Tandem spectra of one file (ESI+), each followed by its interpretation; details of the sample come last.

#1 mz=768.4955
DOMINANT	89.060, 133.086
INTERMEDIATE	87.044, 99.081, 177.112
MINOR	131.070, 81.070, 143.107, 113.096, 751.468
C34H74NO17+; most likely C34H70O17 as [M+NH4]+. No structure assigned. Class: Organooxygen compounds. (p = 0.92). Retention time: 5.9 min.
Peak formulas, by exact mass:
- m/z 177.112 C8H17O4+
- m/z 143.107 C8H15O2+
- m/z 133.086 C6H13O3+
- m/z 131.070 C6H11O3+
- m/z 99.081 C6H11O+
- m/z 89.060 C4H9O2+
- m/z 87.044 C4H7O2+
- m/z 81.070 C6H9+
Candidates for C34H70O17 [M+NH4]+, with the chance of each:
- CCC(CO)(COCCOCCOCCOCCOCCOCCOCCO)COCCOCCOCCOCCOCCOCCOCCO (in silico): 0.07
- CCC(COCCOCCOCCOCCO)(COCCOCCOCCOCCOCCO)COCCOCCOCCOCCOCCO (in silico): 0.04
- other: 0.89

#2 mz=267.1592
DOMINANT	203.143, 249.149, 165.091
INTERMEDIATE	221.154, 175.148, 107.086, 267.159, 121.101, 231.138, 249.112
Ion formula C15H23O4+; adduct and structure open. (p = 1.00). Retention time: 6.1 min.
Peak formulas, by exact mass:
- m/z 267.159 precursor
- m/z 249.149 C15H21O3+ loss of H2O
- m/z 231.138 C15H19O2+ loss of 2 H2O
- m/z 221.154 C14H21O2+ loss of CH2O2
- m/z 203.143 C14H19O+ loss of CH2O2 + H2O
- m/z 175.148 C13H19+ loss of C2H4O4
- m/z 165.091 C10H13O2+
- m/z 121.101 C9H13+
- m/z 107.086 C8H11+

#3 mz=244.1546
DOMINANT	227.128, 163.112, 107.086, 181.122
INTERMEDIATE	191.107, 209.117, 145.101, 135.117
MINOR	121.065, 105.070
Ion formula C12H22NO4+; adduct and structure open. (p = 1.00). Retention time: 6.0 min.
Peak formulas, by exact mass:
- m/z 227.128 C12H19O4+ loss of NH3
- m/z 209.117 C12H17O3+ loss of H2O + NH3
- m/z 191.107 C12H15O2+ loss of 2 H2O + NH3
- m/z 181.122 C11H17O2+ loss of CH5NO2
- m/z 163.112 C11H15O+ loss of CH7NO3
- m/z 145.101 C11H13+ loss of CH9NO4
- m/z 135.117 C10H15+
- m/z 121.065 C8H9O+
- m/z 107.086 C8H11+
- m/z 105.070 C8H9+

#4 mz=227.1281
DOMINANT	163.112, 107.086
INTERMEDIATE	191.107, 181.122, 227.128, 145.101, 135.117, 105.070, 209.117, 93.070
Ion formula C12H19O4+; adduct and structure open. (p = 1.00). Retention time: 5.8 min.
Peak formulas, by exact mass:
- m/z 227.128 precursor
- m/z 209.117 C12H17O3+ loss of H2O
- m/z 191.107 C12H15O2+ loss of 2 H2O
- m/z 181.122 C11H17O2+ loss of CH2O2
- m/z 163.112 C11H15O+ loss of CH2O2 + H2O
- m/z 145.101 C11H13+ loss of CH6O4
- m/z 135.117 C10H15+ loss of C2H4O4
- m/z 107.086 C8H11+
- m/z 105.070 C8H9+
- m/z 93.070 C7H9+

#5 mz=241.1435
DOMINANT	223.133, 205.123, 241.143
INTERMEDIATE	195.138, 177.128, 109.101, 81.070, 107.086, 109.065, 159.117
Ion formula C13H21O4+; adduct and structure open. (p = 1.00). Retention time: 6.0 min.
Peak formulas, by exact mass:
- m/z 241.143 precursor
- m/z 223.133 C13H19O3+ loss of H2O
- m/z 205.123 C13H17O2+ loss of 2 H2O
- m/z 195.138 C12H19O2+ loss of CH2O2
- m/z 177.128 C12H17O+ loss of CH2O2 + H2O
- m/z 159.117 C12H15+ loss of CH6O4
- m/z 109.101 C8H13+
- m/z 109.065 C7H9O+
- m/z 107.086 C8H11+
- m/z 81.070 C6H9+

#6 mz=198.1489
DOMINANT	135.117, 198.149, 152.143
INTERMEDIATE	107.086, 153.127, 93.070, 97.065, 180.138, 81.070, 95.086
Ion formula C11H20NO2+; adduct and structure open. (p = 1.00). Retention time: 5.9 min.
Peak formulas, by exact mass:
- m/z 198.149 precursor
- m/z 180.138 C11H18NO+ loss of H2O
- m/z 153.127 C10H17O+ loss of CH3NO
- m/z 152.143 C10H18N+ loss of CH2O2
- m/z 135.117 C10H15+ loss of CH5NO2
- m/z 107.086 C8H11+ loss of C3H9NO2
- m/z 97.065 C6H9O+
- m/z 95.086 C7H11+
- m/z 93.070 C7H9+
- m/z 81.070 C6H9+

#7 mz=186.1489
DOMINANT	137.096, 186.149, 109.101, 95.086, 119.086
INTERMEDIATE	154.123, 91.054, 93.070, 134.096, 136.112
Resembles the [M+H]+ spectrum of gabapentin (NCC1(CC(=O)O)CCCCC1, m/z 172.1332); the precursor differs by +CH2. That gives C10H19NO2 ([M+H]+). The scaffold is a hypothesis. Retention time: 5.9 min.
Peak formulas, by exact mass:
- m/z 186.149 precursor
- m/z 154.123 C9H16NO+ loss of CH4O
- m/z 137.096 C9H13O+ loss of CH7NO
- m/z 136.112 C9H14N+ loss of CH6O2
- m/z 119.086 C9H11+ loss of CH9NO2
- m/z 109.101 C8H13+ loss of C2H7NO2
- m/z 95.086 C7H11+ loss of C3H9NO2
- m/z 93.070 C7H9+ loss of C3H11NO2
- m/z 91.054 C7H7+ loss of C3H13NO2

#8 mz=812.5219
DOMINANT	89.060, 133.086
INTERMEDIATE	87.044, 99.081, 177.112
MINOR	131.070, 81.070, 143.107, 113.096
C36H78NO18+; most likely C36H74O18 as [M+NH4]+. No structure assigned. Class: Organooxygen compounds. (p = 0.91). Retention time: 6.0 min.
Peak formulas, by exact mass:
- m/z 177.112 C8H17O4+
- m/z 133.086 C6H13O3+
- m/z 131.070 C6H11O3+
- m/z 99.081 C6H11O+
- m/z 89.060 C4H9O2+
- m/z 87.044 C4H7O2+
- m/z 81.070 C6H9+
Candidates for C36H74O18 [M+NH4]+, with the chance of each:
- CCC(COCCOCCOCCOCCOCCO)(COCCOCCOCCOCCOCCO)COCCOCCOCCOCCOCCO: 0.30
- CCC(COCCOCCOCCOCCO)(COCCOCCOCCOCCO)COCCOCCOCCOCCOCCOCCOCCO (in silico): 0.05
- CCC(CO)(COCCOCCOCCOCCOCCOCCOCCO)COCCOCCOCCOCCOCCOCCOCCOCCO (in silico): 0.04
- other: 0.61

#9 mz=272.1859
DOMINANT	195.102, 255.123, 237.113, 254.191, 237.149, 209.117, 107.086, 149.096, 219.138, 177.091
C14H26NO4+; most likely C14H22O4 as [M+NH4]+. No structure assigned. (p = 0.94). Retention time: 6.0 min.
Peak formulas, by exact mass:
- m/z 237.149 C14H21O3+ loss of H2O + NH3
- m/z 219.138 C14H19O2+ loss of 2 H2O + NH3
- m/z 209.117 C12H17O3+ loss of C2H9NO
- m/z 195.102 C11H15O3+ loss of C3H11NO
- m/z 177.091 C11H13O2+ loss of C3H13NO2
- m/z 149.096 C10H13O+
- m/z 107.086 C8H11+

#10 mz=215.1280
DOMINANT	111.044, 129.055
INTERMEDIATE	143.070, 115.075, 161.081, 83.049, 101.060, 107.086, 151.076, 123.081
Ion formula C11H19O4+; adduct and structure open. Possibly formed in the source. (p = 0.99). Retention time: 5.8 min.
Peak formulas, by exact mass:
- m/z 161.081 C7H13O4+ loss of C4H6
- m/z 151.076 C9H11O2+ loss of C2H8O2
- m/z 143.070 C7H11O3+ loss of C4H8O
- m/z 123.081 C8H11O+ loss of C3H8O3
- m/z 115.075 C6H11O2+
- m/z 111.044 C6H7O2+
- m/z 107.086 C8H11+
- m/z 101.060 C5H9O2+
- m/z 83.049 C5H7O+

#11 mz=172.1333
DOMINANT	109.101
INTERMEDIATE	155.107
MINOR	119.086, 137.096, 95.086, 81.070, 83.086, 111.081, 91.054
C9H18NO2+; most likely C9H14O2 as [M+NH4]+. No structure assigned. (p = 0.83). Retention time: 5.9 min.
Peak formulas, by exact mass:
- m/z 155.107 C9H15O2+ loss of NH3
- m/z 137.096 C9H13O+ loss of H2O + NH3
- m/z 119.086 C9H11+ loss of 2 H2O + NH3
- m/z 111.081 C7H11O+ loss of C2H7NO
- m/z 109.101 C8H13+ loss of CH5NO2
- m/z 95.086 C7H11+ loss of C2H7NO2
- m/z 83.086 C6H11+ loss of C3H7NO2
- m/z 81.070 C6H9+ loss of C3H9NO2

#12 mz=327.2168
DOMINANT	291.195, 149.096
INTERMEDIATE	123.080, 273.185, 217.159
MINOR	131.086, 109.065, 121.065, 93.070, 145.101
C18H31O5+; most likely C18H30O5 as [M+H]+. No structure assigned. (p = 0.87). Retention time: 6.1 min.
Peak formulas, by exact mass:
- m/z 291.195 C18H27O3+ loss of 2 H2O
- m/z 273.185 C18H25O2+ loss of 3 H2O
- m/z 217.159 C15H21O+
- m/z 149.096 C10H13O+
- m/z 145.101 C11H13+
- m/z 131.086 C10H11+
- m/z 123.080 C8H11O+
- m/z 121.065 C8H9O+
- m/z 109.065 C7H9O+
- m/z 93.070 C7H9+

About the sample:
Source given for the study: environmental samples
Instrument: Q Exactive
Study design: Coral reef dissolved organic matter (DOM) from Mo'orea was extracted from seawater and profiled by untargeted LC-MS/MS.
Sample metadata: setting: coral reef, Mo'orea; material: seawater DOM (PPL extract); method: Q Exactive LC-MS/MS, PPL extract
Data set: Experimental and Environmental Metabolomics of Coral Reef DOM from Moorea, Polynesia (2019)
